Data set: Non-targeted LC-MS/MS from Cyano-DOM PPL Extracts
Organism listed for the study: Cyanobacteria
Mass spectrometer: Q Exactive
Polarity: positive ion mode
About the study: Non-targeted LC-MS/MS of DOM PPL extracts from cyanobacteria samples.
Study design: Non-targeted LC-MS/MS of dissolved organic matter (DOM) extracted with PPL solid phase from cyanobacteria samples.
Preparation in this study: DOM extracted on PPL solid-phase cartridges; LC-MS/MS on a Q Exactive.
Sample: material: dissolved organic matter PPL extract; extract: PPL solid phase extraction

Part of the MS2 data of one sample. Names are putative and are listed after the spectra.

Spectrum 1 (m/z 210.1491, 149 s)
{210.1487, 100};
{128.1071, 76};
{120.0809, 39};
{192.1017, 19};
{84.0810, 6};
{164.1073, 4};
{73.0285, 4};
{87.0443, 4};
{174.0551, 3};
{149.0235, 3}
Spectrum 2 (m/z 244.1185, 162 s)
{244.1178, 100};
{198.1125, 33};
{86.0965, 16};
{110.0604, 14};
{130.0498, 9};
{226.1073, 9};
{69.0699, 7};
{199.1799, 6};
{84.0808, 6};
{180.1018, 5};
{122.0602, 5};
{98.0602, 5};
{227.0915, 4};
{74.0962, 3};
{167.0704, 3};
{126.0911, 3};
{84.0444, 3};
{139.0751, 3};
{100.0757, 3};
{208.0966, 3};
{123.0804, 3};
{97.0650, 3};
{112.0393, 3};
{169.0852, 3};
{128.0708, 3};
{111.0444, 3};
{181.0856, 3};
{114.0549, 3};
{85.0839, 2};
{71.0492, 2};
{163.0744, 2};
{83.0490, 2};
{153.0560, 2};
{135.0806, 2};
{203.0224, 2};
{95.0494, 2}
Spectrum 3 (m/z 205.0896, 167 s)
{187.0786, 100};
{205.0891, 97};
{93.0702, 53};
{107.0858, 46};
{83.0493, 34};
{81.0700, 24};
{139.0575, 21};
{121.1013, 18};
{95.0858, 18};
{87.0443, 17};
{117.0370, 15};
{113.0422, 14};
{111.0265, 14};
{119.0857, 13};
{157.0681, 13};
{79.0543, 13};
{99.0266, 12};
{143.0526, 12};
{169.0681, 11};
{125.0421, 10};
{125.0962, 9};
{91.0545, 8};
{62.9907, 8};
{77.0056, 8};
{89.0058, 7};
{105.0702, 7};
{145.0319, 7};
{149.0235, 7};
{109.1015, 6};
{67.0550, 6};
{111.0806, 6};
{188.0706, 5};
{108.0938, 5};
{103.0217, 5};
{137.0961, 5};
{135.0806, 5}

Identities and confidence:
1 (210.1491): Ion C12H20NO2+, likely [M+H]+ of C12H19NO2; structure open.
2 (244.1185): Main product ions: 198.1125 C10H16NO3+, 130.0498 C5H8NO3+, 110.0604 C6H8NO+, 86.0965 C5H12N+. The ion is C11H18NO5+. Estimated probability 1.00.
3 (205.0896): The ion is C9H17O3S+.
